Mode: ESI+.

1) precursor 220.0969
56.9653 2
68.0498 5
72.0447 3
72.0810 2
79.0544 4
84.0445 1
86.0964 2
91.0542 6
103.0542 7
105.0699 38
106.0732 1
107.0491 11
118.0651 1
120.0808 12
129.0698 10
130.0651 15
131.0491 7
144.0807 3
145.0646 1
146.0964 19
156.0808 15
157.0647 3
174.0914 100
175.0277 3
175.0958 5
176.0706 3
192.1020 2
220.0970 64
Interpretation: The ion is C12H14NO3+. Class: Carboxylic acids and derivatives. Retention time: 159 s.
Assigned peaks: 68.0498 = C4H6N+ | 91.0542 = C7H7+ | 103.0542 = C8H7+ | 105.0699 = C8H9+ | 107.0491 = C7H7O+ | 120.0808 = C8H10N+ | 129.0698 = C10H9+ (loss of C2H5NO3) | 130.0651 = C9H8N+ (loss of C3H6O3) | 131.0491 = C9H7O+ (loss of C3H7NO2) | 146.0964 = C10H12N+ (loss of C2H2O3) | 156.0808 = C11H10N+ (loss of CH2O2 + H2O) | 174.0914 = C11H12NO+ (loss of CH2O2) | 220.0970 = precursor

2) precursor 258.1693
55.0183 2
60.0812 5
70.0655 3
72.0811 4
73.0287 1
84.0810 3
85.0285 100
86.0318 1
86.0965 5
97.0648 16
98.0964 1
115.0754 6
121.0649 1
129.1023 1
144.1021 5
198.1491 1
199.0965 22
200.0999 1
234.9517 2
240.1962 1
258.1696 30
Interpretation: Lipid: CAR 6:1 (C13H23NO4, [M+H]+). Retention time: 149 s.
Assigned peaks: 60.0812 = C3H10N+ | 85.0285 = C4H5O2+ | 86.0965 = C5H12N+ | 97.0648 = C6H9O+ | 115.0754 = C6H11O2+ | 144.1021 = C7H14NO2+ | 199.0965 = C10H15O4+ (loss of C3H9N) | 258.1696 = precursor

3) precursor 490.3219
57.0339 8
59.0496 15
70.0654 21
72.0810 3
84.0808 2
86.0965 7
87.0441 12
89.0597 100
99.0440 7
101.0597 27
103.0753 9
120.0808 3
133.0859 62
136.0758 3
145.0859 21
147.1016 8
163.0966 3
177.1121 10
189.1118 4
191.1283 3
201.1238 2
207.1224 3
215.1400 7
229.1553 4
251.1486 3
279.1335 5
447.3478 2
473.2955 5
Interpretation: The ion is C21H48NO11+. Retention time: 175 s.
Assigned peaks: 57.0339 = C3H5O+ | 59.0496 = C3H7O+ | 87.0441 = C4H7O2+ | 89.0597 = C4H9O2+ | 99.0440 = C5H7O2+ | 101.0597 = C5H9O2+ | 103.0753 = C5H11O2+ | 133.0859 = C6H13O3+ | 145.0859 = C7H13O3+ | 147.1016 = C7H15O3+ | 177.1121 = C8H17O4+ | 189.1118 = C9H17O4+ | 473.2955 = C21H45O11+ (loss of NH3)

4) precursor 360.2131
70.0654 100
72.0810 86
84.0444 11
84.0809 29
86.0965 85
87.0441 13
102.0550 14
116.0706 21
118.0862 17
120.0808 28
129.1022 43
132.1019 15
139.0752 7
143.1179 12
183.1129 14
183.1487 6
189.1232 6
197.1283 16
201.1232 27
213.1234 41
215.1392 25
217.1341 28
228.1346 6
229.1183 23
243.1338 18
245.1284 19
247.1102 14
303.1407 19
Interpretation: C16H30N3O6+; most likely C16H29N3O6 as [M+H]+. No structure assigned. Retention time: 139 s.
Assigned peaks: 70.0654 = C4H8N+ | 72.0810 = C4H10N+ | 84.0444 = C4H6NO+ | 84.0809 = C5H10N+ | 86.0965 = C5H12N+ | 87.0441 = C4H7O2+ | 102.0550 = C4H8NO2+ | 116.0706 = C5H10NO2+ | 118.0862 = C5H12NO2+ | 120.0808 = C8H10N+ | 129.1022 = C6H13N2O+ | 132.1019 = C6H14NO2+ | 139.0752 = C8H11O2+ | 143.1179 = C7H15N2O+ | 183.1129 = C9H15N2O2+ | 183.1487 = C10H19N2O+ | 189.1232 = C8H17N2O3+ | 197.1283 = C10H17N2O2+ | 201.1232 = C9H17N2O3+ | 213.1234 = C10H17N2O3+ | 215.1392 = C10H19N2O3+ | 217.1341 = C13H17N2O+ | 228.1346 = C10H18N3O3+ | 229.1183 = C10H17N2O4+ | 243.1338 = C11H19N2O4+ | 245.1284 = C14H17N2O2+
Chance of each structure for C16H29N3O6 [M+H]+: Val-Glu-Ile, CCC(C)C(NC(=O)C(CCC(=O)O)NC(=O)C(N)C(C)C)C(=O)O 0.06 | Val-Glu-Leu, CC(C)CC(NC(=O)C(CCC(=O)O)NC(=O)C(N)C(C)C)C(=O)O 0.06 | other 0.88

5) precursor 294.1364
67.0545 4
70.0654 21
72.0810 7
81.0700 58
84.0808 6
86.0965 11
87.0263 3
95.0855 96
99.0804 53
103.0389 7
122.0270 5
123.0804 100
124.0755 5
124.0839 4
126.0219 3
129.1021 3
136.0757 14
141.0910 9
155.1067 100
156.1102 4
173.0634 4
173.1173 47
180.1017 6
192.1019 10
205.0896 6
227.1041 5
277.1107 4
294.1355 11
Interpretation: Tentative composition C12H24NO5S+. Retention time: 153 s.
Assigned peaks: 67.0545 = C5H7+ | 70.0654 = C4H8N+ | 72.0810 = C4H10N+ | 81.0700 = C6H9+ | 84.0808 = C5H10N+ | 86.0965 = C5H12N+ | 95.0855 = C7H11+ | 99.0804 = C6H11O+ | 103.0389 = C4H7O3+ | 122.0270 = C3H8NO2S+ | 123.0804 = C8H11O+ | 124.0755 = C7H10NO+ | 136.0757 = C8H10NO+ | 141.0910 = C8H13O2+ | 155.1067 = C9H15O2+ | 173.0634 = C8H13O2S+ | 173.1173 = C9H17O3+ | 180.1017 = C10H14NO2+ | 192.1019 = C11H14NO2+ | 205.0896 = C9H17O3S+ (loss of C3H7NO2) | 277.1107 = C12H21O5S+ (loss of NH3) | 294.1355 = precursor

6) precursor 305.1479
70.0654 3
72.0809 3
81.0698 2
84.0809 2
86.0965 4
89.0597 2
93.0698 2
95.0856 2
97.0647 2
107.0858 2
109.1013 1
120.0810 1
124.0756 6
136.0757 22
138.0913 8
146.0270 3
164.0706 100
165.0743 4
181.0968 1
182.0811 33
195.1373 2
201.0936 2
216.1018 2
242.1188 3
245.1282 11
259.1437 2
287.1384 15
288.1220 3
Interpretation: The ion is C16H21N2O4+. Retention time: 170 s.
Assigned peaks: 124.0756 = C7H10NO+ | 136.0757 = C8H10NO+ | 138.0913 = C8H12NO+ | 164.0706 = C9H10NO2+ | 182.0811 = C9H12NO3+ | 245.1282 = C14H17N2O2+ (loss of C2H4O2) | 287.1384 = C16H19N2O3+ (loss of H2O)

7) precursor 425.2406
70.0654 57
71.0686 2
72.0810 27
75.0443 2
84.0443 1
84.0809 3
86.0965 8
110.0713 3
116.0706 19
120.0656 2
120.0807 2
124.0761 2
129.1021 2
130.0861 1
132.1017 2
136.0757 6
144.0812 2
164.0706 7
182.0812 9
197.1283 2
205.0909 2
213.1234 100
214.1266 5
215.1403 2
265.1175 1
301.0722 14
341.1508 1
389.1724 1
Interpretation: The ion is C20H33N4O6+. Class: Polypeptides. Retention time: 134 s.
Assigned peaks: 70.0654 = C4H8N+ | 72.0810 = C4H10N+ | 86.0965 = C5H12N+ | 116.0706 = C5H10NO2+ | 136.0757 = C8H10NO+ | 164.0706 = C9H10NO2+ | 182.0812 = C9H12NO3+ | 213.1234 = C10H17N2O3+

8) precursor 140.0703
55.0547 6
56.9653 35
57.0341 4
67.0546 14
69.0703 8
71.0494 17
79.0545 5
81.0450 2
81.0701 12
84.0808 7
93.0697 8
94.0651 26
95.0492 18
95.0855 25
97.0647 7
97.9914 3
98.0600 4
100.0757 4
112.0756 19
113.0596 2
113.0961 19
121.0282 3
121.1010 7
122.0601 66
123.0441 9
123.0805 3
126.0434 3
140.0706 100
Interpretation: The ion is C7H10NO2+. Retention time: 163 s.
Assigned peaks: 55.0547 = C4H7+ (loss of C3H3NO2) | 57.0341 = C3H5O+ (loss of C4H5NO) | 67.0546 = C5H7+ (loss of C2H3NO2) | 69.0703 = C5H9+ (loss of C2HNO2) | 71.0494 = C4H7O+ (loss of C3H3NO) | 79.0545 = C6H7+ (loss of CH3NO2) | 81.0701 = C6H9+ (loss of CHNO2) | 84.0808 = C5H10N+ (loss of C2O2) | 94.0651 = C6H8N+ (loss of CH2O2) | 95.0492 = C6H7O+ (loss of CH3NO) | 97.0647 = C6H9O+ (loss of HNCO) | 98.0600 = C5H8NO+ (loss of C2H2O) | 112.0756 = C6H10NO+ (loss of CO) | 122.0601 = C7H8NO+ (loss of H2O) | 123.0441 = C7H7O2+ (loss of NH3) | 140.0706 = precursor

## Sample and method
Organism or sample type: Homo sapiens
Instrument: Q Exactive
Study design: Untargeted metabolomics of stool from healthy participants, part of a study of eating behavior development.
Clinical group: healthy
Method: C18 RP-UHPLC, Q Exactive, positive mode
Material: stool
Extract: ethanol-water (9:1)
Data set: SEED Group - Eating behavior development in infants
Keywords: Metabolomics
MassIVE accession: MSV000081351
